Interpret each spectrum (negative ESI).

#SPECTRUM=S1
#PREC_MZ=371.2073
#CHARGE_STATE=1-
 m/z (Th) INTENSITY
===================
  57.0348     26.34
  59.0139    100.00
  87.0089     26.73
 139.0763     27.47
Ion formula C19H31O7-; adduct and structure open. Estimated probability 0.94. Retention time: 10.0 min. CE 30.
Assigned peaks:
  m/z 139.0763 C8H11O2-
  m/z 87.0089 C3H3O3-
  m/z 59.0139 C2H3O2-
  m/z 57.0348 C3H5O-

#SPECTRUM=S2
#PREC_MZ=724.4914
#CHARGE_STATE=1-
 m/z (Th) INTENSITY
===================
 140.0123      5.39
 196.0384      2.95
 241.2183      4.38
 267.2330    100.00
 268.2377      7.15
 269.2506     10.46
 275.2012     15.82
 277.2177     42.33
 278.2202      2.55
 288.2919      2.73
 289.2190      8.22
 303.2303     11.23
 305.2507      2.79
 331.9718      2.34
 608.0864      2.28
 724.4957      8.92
PE 17:1_18:3, C40H72NO8P, [M-H]-; phosphatidylethanolamine by its class-specific fragments. Retention time: 9.9 min. CE 30.
Assigned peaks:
  m/z 724.4957 precursor
  m/z 277.2177 C18H29O2-
  m/z 275.2012 C18H27O2-
  m/z 267.2330 C17H31O2-
  m/z 140.0123 C2H7NO4P-

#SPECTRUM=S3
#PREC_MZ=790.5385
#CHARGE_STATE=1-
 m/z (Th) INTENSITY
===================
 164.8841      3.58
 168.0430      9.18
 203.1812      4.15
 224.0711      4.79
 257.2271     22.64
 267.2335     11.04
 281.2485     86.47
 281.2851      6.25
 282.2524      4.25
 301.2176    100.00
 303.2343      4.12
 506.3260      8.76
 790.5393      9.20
Ion formula C45H77NO8P-; adduct and structure open. Estimated probability 1.00. Retention time: 10.0 min. CE 30.
Assigned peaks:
  m/z 790.5393 precursor
  m/z 506.3260 C25H49NO7P-
  m/z 301.2176 C20H29O2-
  m/z 281.2851 C19H37O-
  m/z 281.2485 C18H33O2-
  m/z 267.2335 C17H31O2-
  m/z 257.2271 C19H29-
  m/z 224.0711 C14H10NO2-
  m/z 203.1812 C15H23-
  m/z 168.0430 C4H11NO4P-

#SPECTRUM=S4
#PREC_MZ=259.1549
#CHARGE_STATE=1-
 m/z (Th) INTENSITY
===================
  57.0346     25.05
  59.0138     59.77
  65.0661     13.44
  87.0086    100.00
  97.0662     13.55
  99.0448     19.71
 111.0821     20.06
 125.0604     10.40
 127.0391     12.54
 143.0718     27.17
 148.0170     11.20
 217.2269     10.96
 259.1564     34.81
Ion formula C13H23O5-; adduct and structure open. Estimated probability 1.00. Retention time: 9.9 min. CE 30.
Assigned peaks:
  m/z 259.1564 precursor
  m/z 143.0718 C7H11O3-
  m/z 127.0391 C6H7O3-
  m/z 125.0604 C7H9O2-
  m/z 111.0821 C7H11O-
  m/z 99.0448 C5H7O2-
  m/z 97.0662 C6H9O-
  m/z 87.0086 C3H3O3-
  m/z 59.0138 C2H3O2-
  m/z 57.0346 C3H5O-

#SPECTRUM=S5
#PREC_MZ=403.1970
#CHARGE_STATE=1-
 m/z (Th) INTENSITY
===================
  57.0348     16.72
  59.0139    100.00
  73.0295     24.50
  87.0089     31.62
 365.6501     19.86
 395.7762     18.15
Ion formula C19H31O9-; adduct and structure open. Estimated probability 0.96. Retention time: 9.9 min. CE 30.
Assigned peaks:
  m/z 87.0089 C3H3O3-
  m/z 73.0295 C3H5O2-
  m/z 59.0139 C2H3O2-
  m/z 57.0348 C3H5O-

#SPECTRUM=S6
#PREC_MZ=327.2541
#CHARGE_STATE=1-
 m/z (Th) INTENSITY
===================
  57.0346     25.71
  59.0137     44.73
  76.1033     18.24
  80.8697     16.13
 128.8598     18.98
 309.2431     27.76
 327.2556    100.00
Ion formula C19H35O4-; adduct and structure open. Estimated probability 0.98. Retention time: 10.0 min. CE 30.
Assigned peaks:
  m/z 327.2556 precursor
  m/z 309.2431 C19H33O3-
  m/z 59.0137 C2H3O2-
  m/z 57.0346 C3H5O-

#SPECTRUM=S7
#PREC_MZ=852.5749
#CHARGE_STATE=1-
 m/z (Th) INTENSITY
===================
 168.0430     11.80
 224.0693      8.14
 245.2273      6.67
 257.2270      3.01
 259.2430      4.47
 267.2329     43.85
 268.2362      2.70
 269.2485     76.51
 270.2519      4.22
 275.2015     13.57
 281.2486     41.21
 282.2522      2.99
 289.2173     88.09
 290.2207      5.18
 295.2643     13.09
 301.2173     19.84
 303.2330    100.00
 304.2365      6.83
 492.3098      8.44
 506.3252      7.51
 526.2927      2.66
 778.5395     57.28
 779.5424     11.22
Fragments are those of a phosphatidylcholine. Mass fits PC 37:5, C45H80NO8P, as [M+CH3COO]-. Retention time: 10.0 min. CE 30.
Assigned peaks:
  m/z 778.5395 C44H77NO8P-
  m/z 506.3252 C25H49NO7P-
  m/z 492.3098 C24H47NO7P-
  m/z 303.2330 C20H31O2-
  m/z 301.2173 C20H29O2-
  m/z 295.2643 C19H35O2-
  m/z 289.2173 C19H29O2-
  m/z 281.2486 C18H33O2-
  m/z 275.2015 C18H27O2-
  m/z 269.2485 C17H33O2-
  m/z 267.2329 C17H31O2-
  m/z 259.2430 C19H31-
  m/z 245.2273 C18H29-
  m/z 224.0693 C7H15NO5P-
  m/z 168.0430 C4H11NO4P-

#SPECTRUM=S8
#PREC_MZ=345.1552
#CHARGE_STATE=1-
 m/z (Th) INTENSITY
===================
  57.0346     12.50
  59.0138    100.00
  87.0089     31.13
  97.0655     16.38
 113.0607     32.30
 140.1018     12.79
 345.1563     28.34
Ion formula C16H25O8-; adduct and structure open. Estimated probability 0.97. Retention time: 9.9 min. CE 30.
Assigned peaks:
  m/z 345.1563 precursor
  m/z 113.0607 C6H9O2-
  m/z 97.0655 C6H9O-
  m/z 87.0089 C3H3O3-
  m/z 59.0138 C2H3O2-
  m/z 57.0346 C3H5O-

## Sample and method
Organism or sample type: Caenorhabditis elegans
Acquired on: Thermo Orbitrap ID-X Tribrid
Sample metadata: genotype: osm-8(dr170) ptr-23(dr180) double mutant; time: day 1 adult; material: whole worms (day 1 adults); method: negative mode lipidomics, C18; medium: NGM plates with OP50, 51 mM NaCl; chromatography: Reversed phase; Thermo Accucore Vanquish C18+ UHPLC (100 x 2.1mm, 1.5um)
Title: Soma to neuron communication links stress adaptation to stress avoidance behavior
